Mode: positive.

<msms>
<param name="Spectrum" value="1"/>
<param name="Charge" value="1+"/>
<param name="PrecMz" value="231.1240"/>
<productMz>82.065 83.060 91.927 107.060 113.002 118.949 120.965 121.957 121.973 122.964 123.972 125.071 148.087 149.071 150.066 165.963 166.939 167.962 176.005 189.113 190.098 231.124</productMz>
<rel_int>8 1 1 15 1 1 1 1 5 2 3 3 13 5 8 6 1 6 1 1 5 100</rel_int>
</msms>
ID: Ion formula C12H15N4O+; adduct and structure open. tR 396 s.
Fragment ions: 82.065 = C5H8N+ | 83.060 = C4H7N2+ | 107.060 = C6H7N2+ | 125.071 = C6H9N2O+ | 148.087 = C8H10N3+ | 149.071 = C8H9N2O+ | 150.066 = C7H8N3O+ | 189.113 = C10H13N4+ | 190.098 = C10H12N3O+ | 231.124 = precursor

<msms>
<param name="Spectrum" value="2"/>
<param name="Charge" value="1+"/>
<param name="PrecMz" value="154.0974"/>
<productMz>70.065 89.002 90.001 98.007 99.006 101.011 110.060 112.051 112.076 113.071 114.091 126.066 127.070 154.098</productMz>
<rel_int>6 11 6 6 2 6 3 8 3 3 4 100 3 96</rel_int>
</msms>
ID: Ion formula C7H12N3O+; adduct and structure open. tR 372 s.
Fragment ions: 70.065 = C4H8N+ | 112.051 = C4H6N3O+ | 126.066 = C5H8N3O+ | 154.098 = precursor

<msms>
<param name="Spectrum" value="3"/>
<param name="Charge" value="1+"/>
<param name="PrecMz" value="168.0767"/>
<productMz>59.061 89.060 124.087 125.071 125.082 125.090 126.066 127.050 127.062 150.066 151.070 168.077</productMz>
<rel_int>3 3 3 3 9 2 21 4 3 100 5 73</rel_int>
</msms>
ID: C7H10N3O2+; most likely C7H9N3O2 as [M+H]+. No structure assigned. tR 373 s.
Structure candidates for C7H9N3O2 [M+H]+, most likely first: N-(6-methoxypyrimidin-4-yl)acetamide, COc1cc(NC(C)=O)ncn1, p=0.06 | CC(=O)c1c(N)nc(C)[nH]c1=O (in silico), p=0.04 | N-(2-methyl-6-oxo-1H-pyrimidin-4-yl)acetamide, CC(=O)Nc1cc(=O)[nH]c(C)n1 (in silico), p=0.03 | not listed, p=0.87
Fragment ions: 126.066 = C5H8N3O+ | 127.050 = C5H7N2O2+ | 150.066 = C7H8N3O+ | 168.077 = precursor

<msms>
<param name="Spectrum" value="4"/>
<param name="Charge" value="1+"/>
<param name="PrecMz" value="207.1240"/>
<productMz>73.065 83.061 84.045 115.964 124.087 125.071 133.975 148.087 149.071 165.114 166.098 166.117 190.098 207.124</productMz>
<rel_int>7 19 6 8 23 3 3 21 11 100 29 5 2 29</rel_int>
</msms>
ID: C10H15N4O+; most likely C10H14N4O as [M+H]+. No structure assigned. tR 371 s.
Fragment ions: 73.065 = C4H9O+ | 83.061 = C4H7N2+ | 84.045 = C4H6NO+ | 124.087 = C6H10N3+ | 148.087 = C8H10N3+ | 149.071 = C8H9N2O+ | 165.114 = C8H13N4+ | 166.098 = C8H12N3O+ | 207.124 = precursor

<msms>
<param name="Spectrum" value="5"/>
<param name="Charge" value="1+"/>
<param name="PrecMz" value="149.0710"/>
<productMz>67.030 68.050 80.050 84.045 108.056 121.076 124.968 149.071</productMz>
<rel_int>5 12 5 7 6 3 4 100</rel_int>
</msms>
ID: Ion formula C8H9N2O+; adduct and structure open. tR 412 s.
Fragment ions: 67.030 = C3H3N2+ | 68.050 = C4H6N+ | 80.050 = C5H6N+ | 84.045 = C4H6NO+ | 121.076 = C7H9N2+ | 149.071 = precursor

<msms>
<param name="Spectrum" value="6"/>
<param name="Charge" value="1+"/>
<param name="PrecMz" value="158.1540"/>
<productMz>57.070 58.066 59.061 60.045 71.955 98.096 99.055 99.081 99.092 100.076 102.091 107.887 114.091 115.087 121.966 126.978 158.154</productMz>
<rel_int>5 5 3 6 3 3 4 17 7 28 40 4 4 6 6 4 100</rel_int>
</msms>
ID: C9H20NO+; most likely C9H19NO as [M+H]+. No structure assigned. tR 367 s.
Structure candidates for C9H19NO [M+H]+, most likely first: N,N-dibutylformamide, CCCCN(C=O)CCCC, p=0.08 | N-heptylacetamide, CCCCCCCNC(C)=O, p=0.05 | 3-methyl-N-propylpentanamide, CCCNC(=O)CC(C)CC, p=0.05 | not listed, p=0.82
Fragment ions: 57.070 = C4H9+ | 58.066 = C3H8N+ | 60.045 = C2H6NO+ | 98.096 = C6H12N+ | 99.081 = C6H11O+ | 100.076 = C5H10NO+ | 102.091 = C5H12NO+ | 114.091 = C6H12NO+ | 158.154 = precursor

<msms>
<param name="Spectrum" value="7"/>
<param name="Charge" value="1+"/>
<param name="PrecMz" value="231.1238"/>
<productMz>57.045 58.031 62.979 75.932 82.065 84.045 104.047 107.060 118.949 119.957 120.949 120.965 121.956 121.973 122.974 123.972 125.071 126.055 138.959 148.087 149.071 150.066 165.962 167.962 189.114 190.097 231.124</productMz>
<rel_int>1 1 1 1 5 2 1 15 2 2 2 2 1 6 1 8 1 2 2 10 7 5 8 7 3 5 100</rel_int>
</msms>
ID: Ion formula C12H15N4O+; adduct and structure open. tR 385 s.
Fragment ions: 57.045 = C2H5N2+ | 82.065 = C5H8N+ | 84.045 = C4H6NO+ | 107.060 = C6H7N2+ | 125.071 = C6H9N2O+ | 148.087 = C8H10N3+ | 149.071 = C8H9N2O+ | 150.066 = C7H8N3O+ | 189.114 = C10H13N4+ | 190.097 = C10H12N3O+ | 231.124 = precursor

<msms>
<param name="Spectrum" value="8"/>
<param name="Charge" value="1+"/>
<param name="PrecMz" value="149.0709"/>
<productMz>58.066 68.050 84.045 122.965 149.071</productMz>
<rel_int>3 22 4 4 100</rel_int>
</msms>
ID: Ion formula C8H9N2O+; adduct and structure open. tR 380 s.
Structure candidates for C8H8N2O [M+H]+, most likely first: N-prop-2-ynyl-1H-pyrrole-2-carboxamide, C#CCNC(=O)c1ccc[nH]1, p=0.24 | not listed, p=0.76
Fragment ions: 68.050 = C4H6N+ | 84.045 = C4H6NO+ | 149.071 = precursor

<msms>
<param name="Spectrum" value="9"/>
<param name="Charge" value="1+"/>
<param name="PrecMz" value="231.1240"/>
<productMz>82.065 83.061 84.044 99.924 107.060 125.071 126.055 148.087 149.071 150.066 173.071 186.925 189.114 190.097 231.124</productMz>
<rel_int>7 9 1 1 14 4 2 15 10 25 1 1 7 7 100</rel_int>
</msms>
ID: C12H15N4O+; most likely C12H14N4O as [M+H]+. No structure assigned. tR 364 s.
Fragment ions: 82.065 = C5H8N+ | 83.061 = C4H7N2+ | 84.044 = C4H6NO+ | 107.060 = C6H7N2+ | 125.071 = C6H9N2O+ | 148.087 = C8H10N3+ | 149.071 = C8H9N2O+ | 150.066 = C7H8N3O+ | 189.114 = C10H13N4+ | 190.097 = C10H12N3O+ | 231.124 = precursor

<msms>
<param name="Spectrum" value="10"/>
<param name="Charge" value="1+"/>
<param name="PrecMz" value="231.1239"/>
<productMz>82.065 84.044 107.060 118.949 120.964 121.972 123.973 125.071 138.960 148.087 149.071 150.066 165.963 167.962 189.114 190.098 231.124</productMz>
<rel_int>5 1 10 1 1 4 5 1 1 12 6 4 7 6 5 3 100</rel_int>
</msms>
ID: C12H15N4O+; most likely C12H14N4O as [M+H]+. No structure assigned. tR 406 s.
Structure candidates for C12H14N4O [M+H]+, most likely first: Cc1cc(-n2c(C)nc(C)cc2=O)nc(C)n1 (in silico), p=0.06 | Cc1cc(N2N=C(C3CC3)CC2=O)nc(C)n1, p=0.04 | not listed, p=0.90
Fragment ions: 82.065 = C5H8N+ | 84.044 = C4H6NO+ | 107.060 = C6H7N2+ | 125.071 = C6H9N2O+ | 148.087 = C8H10N3+ | 149.071 = C8H9N2O+ | 150.066 = C7H8N3O+ | 189.114 = C10H13N4+ | 190.098 = C10H12N3O+ | 231.124 = precursor

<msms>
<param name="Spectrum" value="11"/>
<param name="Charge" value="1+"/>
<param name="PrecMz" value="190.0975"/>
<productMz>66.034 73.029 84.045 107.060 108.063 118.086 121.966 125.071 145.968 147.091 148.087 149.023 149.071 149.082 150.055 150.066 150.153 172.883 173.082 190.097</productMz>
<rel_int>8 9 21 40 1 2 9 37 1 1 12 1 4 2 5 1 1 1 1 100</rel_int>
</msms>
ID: Ion formula C10H12N3O+; adduct and structure open. tR 362 s.
Fragment ions: 66.034 = C4H4N+ | 84.045 = C4H6NO+ | 107.060 = C6H7N2+ | 125.071 = C6H9N2O+ | 148.087 = C8H10N3+ | 149.071 = C8H9N2O+ | 190.097 = precursor

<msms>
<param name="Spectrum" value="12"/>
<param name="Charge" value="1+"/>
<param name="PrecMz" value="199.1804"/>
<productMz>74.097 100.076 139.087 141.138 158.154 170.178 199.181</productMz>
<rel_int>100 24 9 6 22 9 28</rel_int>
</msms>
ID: C11H23N2O+; most likely C11H22N2O as [M+H]+. No structure assigned. tR 369 s.
Structure candidates for C11H22N2O [M+H]+, most likely first: 3-cyclohexyl-1,1-diethylurea, CCN(CC)C(=O)NC1CCCCC1, p=0.36 | not listed, p=0.64
Fragment ions: 74.097 = C4H12N+ | 100.076 = C5H10NO+ | 141.138 = C8H17N2+ | 158.154 = C9H20NO+ | 199.181 = precursor

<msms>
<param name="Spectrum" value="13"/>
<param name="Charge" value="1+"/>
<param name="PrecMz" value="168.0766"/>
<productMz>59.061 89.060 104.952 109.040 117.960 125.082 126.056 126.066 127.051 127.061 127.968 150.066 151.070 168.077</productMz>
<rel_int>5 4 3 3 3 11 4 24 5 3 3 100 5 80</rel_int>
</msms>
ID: C7H10N3O2+; most likely C7H9N3O2 as [M+H]+. No structure assigned. tR 388 s.
Structure candidates for C7H9N3O2 [M+H]+, most likely first: N-(6-methoxypyrimidin-4-yl)acetamide, COc1cc(NC(C)=O)ncn1, p=0.06 | CC(=O)c1c(N)nc(C)[nH]c1=O (in silico), p=0.04 | N-(2-methyl-6-oxo-1H-pyrimidin-4-yl)acetamide, CC(=O)Nc1cc(=O)[nH]c(C)n1 (in silico), p=0.03 | not listed, p=0.87
Fragment ions: 59.061 = C2H7N2+ | 126.056 = C6H8NO2+ | 126.066 = C5H8N3O+ | 127.051 = C5H7N2O2+ | 150.066 = C7H8N3O+ | 168.077 = precursor

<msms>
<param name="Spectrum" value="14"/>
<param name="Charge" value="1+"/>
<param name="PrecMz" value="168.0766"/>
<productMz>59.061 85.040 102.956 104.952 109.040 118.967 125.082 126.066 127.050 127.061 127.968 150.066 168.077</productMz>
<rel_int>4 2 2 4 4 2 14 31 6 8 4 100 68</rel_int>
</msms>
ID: C7H10N3O2+; most likely C7H9N3O2 as [M+H]+. No structure assigned. tR 408 s.
Structure candidates for C7H9N3O2 [M+H]+, most likely first: N-(6-methoxypyrimidin-4-yl)acetamide, COc1cc(NC(C)=O)ncn1, p=0.06 | CC(=O)c1c(N)nc(C)[nH]c1=O (in silico), p=0.04 | N-(2-methyl-6-oxo-1H-pyrimidin-4-yl)acetamide, CC(=O)Nc1cc(=O)[nH]c(C)n1 (in silico), p=0.03 | not listed, p=0.87
Fragment ions: 59.061 = C2H7N2+ | 109.040 = C5H5N2O+ | 126.066 = C5H8N3O+ | 127.050 = C5H7N2O2+ | 150.066 = C7H8N3O+ | 168.077 = precursor

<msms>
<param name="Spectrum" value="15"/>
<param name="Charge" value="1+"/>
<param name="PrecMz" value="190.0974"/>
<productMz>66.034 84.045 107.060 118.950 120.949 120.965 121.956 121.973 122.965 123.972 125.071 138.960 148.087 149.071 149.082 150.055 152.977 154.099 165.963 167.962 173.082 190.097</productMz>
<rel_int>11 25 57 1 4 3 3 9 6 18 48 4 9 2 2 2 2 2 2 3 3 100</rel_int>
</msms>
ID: C10H12N3O+; most likely C10H11N3O as [M+H]+. No structure assigned. tR 405 s.
Structure candidates for C10H11N3O [M+H]+, most likely first: Cc1cc(C)n2c(=O)cc(C)nc2n1 (in silico), p=0.20 | not listed, p=0.80
Fragment ions: 66.034 = C4H4N+ | 84.045 = C4H6NO+ | 107.060 = C6H7N2+ | 125.071 = C6H9N2O+ | 148.087 = C8H10N3+ | 190.097 = precursor

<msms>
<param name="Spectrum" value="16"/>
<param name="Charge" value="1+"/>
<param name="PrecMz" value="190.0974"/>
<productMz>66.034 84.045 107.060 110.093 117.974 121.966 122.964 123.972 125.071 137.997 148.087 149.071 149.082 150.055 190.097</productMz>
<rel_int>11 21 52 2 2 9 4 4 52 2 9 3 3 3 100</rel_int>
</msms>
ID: C10H12N3O+; most likely C10H11N3O as [M+H]+. No structure assigned. tR 373 s.
Structure candidates for C10H11N3O [M+H]+, most likely first: Cc1cc(C)n2c(=O)cc(C)nc2n1 (in silico), p=0.20 | not listed, p=0.80
Fragment ions: 66.034 = C4H4N+ | 84.045 = C4H6NO+ | 107.060 = C6H7N2+ | 125.071 = C6H9N2O+ | 148.087 = C8H10N3+ | 149.071 = C8H9N2O+ | 190.097 = precursor

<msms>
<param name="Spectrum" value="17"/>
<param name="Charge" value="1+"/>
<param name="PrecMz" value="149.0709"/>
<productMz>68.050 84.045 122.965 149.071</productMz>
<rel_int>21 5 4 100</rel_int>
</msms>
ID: Ion formula C8H9N2O+; adduct and structure open. tR 392 s.
Structure candidates for C8H8N2O [M+H]+, most likely first: N-prop-2-ynyl-1H-pyrrole-2-carboxamide, C#CCNC(=O)c1ccc[nH]1, p=0.24 | not listed, p=0.76
Fragment ions: 68.050 = C4H6N+ | 84.045 = C4H6NO+ | 149.071 = precursor

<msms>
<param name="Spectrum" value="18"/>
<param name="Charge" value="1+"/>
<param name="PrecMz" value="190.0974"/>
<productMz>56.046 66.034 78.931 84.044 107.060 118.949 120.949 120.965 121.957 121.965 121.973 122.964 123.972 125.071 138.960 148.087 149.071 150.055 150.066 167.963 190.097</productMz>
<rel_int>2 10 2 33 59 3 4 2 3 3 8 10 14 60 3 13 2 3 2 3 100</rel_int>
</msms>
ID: C10H12N3O+; most likely C10H11N3O as [M+H]+. No structure assigned. tR 395 s.
Structure candidates for C10H11N3O [M+H]+, most likely first: Cc1cc(C)n2c(=O)cc(C)nc2n1 (in silico), p=0.20 | not listed, p=0.80
Fragment ions: 66.034 = C4H4N+ | 84.044 = C4H6NO+ | 107.060 = C6H7N2+ | 125.071 = C6H9N2O+ | 148.087 = C8H10N3+ | 149.071 = C8H9N2O+ | 190.097 = precursor

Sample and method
Source given for the study: environmental samples
Mass spectrometer: Q Exactive
Preparation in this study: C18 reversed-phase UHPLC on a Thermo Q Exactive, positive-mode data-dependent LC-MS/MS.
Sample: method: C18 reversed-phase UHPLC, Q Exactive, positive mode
Study: EMP 500 Metabolomics
MassIVE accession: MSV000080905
